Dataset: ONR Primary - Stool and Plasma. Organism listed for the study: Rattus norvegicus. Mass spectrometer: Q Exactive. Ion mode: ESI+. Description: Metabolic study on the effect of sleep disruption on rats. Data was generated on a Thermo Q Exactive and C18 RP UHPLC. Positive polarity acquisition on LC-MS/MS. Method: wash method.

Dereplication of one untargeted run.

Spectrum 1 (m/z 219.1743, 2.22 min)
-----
50.072=527;
159.118=800;
203.143=1410 (C14H19O+ loss of CH4);
219.174=9999 (precursor)
-----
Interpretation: Ion formula C15H23O+; adduct and structure open.

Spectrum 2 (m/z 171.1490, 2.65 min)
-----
55.055=641 (C4H7+);
72.045=4150 (C3H6NO+ loss of C6H13N);
72.082=986 (C4H10N+ loss of C5H9NO);
83.086=748 (C6H11+ loss of C3H8N2O);
89.071=4799 (C3H9N2O+ loss of C6H10);
100.112=9999 (C6H14N+ loss of C3H5NO);
107.907=511;
128.144=1061 (C8H18N+ loss of HNCO);
135.848=507;
171.149=6547 (precursor)
-----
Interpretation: Ion C9H19N2O+, likely [M+H]+ of C9H18N2O; structure open.

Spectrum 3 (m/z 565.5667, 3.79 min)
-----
76.006=603;
123.920=660;
194.843=746;
204.918=724;
281.295=1833 (C18H37N2+);
282.279=8705 (C18H36NO+);
299.306=908 (C18H39N2O+);
309.327=2822 (C20H41N2+);
310.310=9999 (C20H40NO+);
327.337=2370 (C20H43N2O+);
406.272=720
-----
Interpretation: Ion C36H73N2O2+, likely [M+H]+ of C36H72N2O2; structure open.
Possible structures for C36H72N2O2 [M+H]+ (probability): 57% N-[2-(hexadecanoylamino)ethyl]octadecanamide, CCCCCCCCCCCCCCCCCC(=O)NCCNC(=O)CCCCCCCCCCCCCCC; 43% other

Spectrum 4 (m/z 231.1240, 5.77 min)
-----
107.061=558 (C6H7N2+);
148.087=2169 (C8H10N3+ loss of C4H5NO);
149.071=1035 (C8H9N2O+ loss of C4H6N2);
172.087=1081 (C10H10N3+ loss of C2H5NO);
173.071=526 (C10H9N2O+ loss of C2H6N2);
189.114=4421 (C10H13N4+ loss of C2H2O);
190.098=1018 (C10H12N3O+ loss of C2H3N);
231.123=9999 (precursor)
-----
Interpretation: Ion C12H15N4O+, likely [M+H]+ of C12H14N4O; structure open.

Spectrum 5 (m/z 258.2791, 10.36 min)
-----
57.071=461 (C4H9+);
58.066=840 (C3H8N+);
72.082=840 (C4H10N+);
90.092=766 (C4H12NO+);
97.906=338;
180.978=422;
205.155=356;
207.959=368;
258.279=9999 (precursor)
-----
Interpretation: Ion formula C16H36NO+; adduct and structure open.

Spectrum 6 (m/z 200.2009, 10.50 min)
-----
57.071=1008 (C4H9+);
64.978=223;
71.086=256 (C5H11+);
74.061=415 (C3H8NO+);
74.097=248 (C4H12N+);
88.076=1346 (C4H10NO+);
102.092=1044 (C5H12NO+ loss of C7H14);
116.108=440 (C6H14NO+ loss of C6H12);
117.960=365;
135.970=363;
200.201=9999 (precursor)
-----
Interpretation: Ion C12H26NO+, likely [M+H]+ of C12H25NO; structure open. Likely class: Fatty Acyls.
Possible structures for C12H25NO [M+H]+ (probability): 21% Dodecanamide, CCCCCCCCCCCC(N)=O; 6% N,N-Dimethyldecanamide, CCCCCCCCCC(=O)N(C)C; 73% other

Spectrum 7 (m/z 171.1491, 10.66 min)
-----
51.007=422;
55.055=672 (C4H7+);
57.071=579 (C4H9+);
72.045=2810 (C3H6NO+ loss of C6H13N);
72.081=524 (C4H10N+ loss of C5H9NO);
83.086=1059 (C6H11+ loss of C3H8N2O);
86.097=585 (C5H12N+ loss of C4H7NO);
89.071=6161 (C3H9N2O+ loss of C6H10);
100.112=9999 (C6H14N+ loss of C3H5NO);
128.144=876 (C8H18N+ loss of HNCO);
171.150=7455 (precursor)
-----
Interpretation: Ion C9H19N2O+, likely [M+H]+ of C9H18N2O; structure open.

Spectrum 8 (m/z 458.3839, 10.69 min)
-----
50.916=496;
55.055=1268 (C4H7+);
72.084=518;
83.086=4384 (C6H11+);
89.891=581;
100.113=2201 (C6H14N+);
118.123=9613 (C6H16NO+);
144.102=677 (C7H14NO2+);
153.127=1013 (C10H17O+);
200.945=590;
215.856=726;
265.098=580;
270.243=9999 (C16H32NO2+);
271.245=1299;
288.253=2053 (C16H34NO3+);
367.167=637;
381.655=640
-----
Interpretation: Ion C26H52NO5+, likely [M+H]+ of C26H51NO5; structure open. Likely class: Fatty Acyls.

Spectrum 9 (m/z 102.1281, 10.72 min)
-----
57.071=119 (C4H9+ loss of C2H7N);
58.066=594 (C3H8N+ loss of C3H8);
59.061=161;
60.045=1133;
61.040=398;
61.049=135;
72.081=144 (C4H10N+ loss of C2H6);
74.061=95;
74.097=1324 (C4H12N+ loss of C2H4);
79.921=62;
93.995=59;
102.128=9999 (precursor)
-----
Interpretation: Ion C6H16N+, likely [M+H]+ of C6H15N; structure open. Likely class: Organonitrogen compounds.
Possible structures for C6H15N [M+H]+ (probability): 51% Triethylamine, CCN(CC)CC; 49% other

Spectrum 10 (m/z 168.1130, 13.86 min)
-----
58.066=464 (C3H8N+);
59.061=822 (C2H7N2+);
68.050=625 (C4H6N+);
83.061=527 (C4H7N2+ loss of C4H7NO);
84.056=519 (C3H6N3+ loss of C5H8O);
85.076=407 (C4H9N2+ loss of C4H5NO);
86.061=1733 (C4H8NO+ loss of C4H6N2);
109.076=9999 (C6H9N2+ loss of C2H5NO);
109.102=516;
110.060=905 (C6H8NO+ loss of C2H6N2);
124.087=780 (C6H10N3+ loss of C2H4O);
125.071=756 (C6H9N2O+ loss of C2H5N);
125.082=2436;
125.091=1162;
125.108=723 (C7H13N2+ loss of HNCO);
126.066=804 (C5H8N3O+ loss of C3H6);
126.078=1215;
126.085=1148;
126.102=1198 (C6H12N3+ loss of C2H2O);
127.087=1720 (C6H11N2O+ loss of C2H3N);
127.123=687;
150.066=609;
150.103=1321 (C8H12N3+ loss of H2O);
151.087=1009 (C8H11N2O+ loss of NH3);
168.113=5654 (precursor)
-----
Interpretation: Ion C8H14N3O+, likely [M+H]+ of C8H13N3O; structure open.
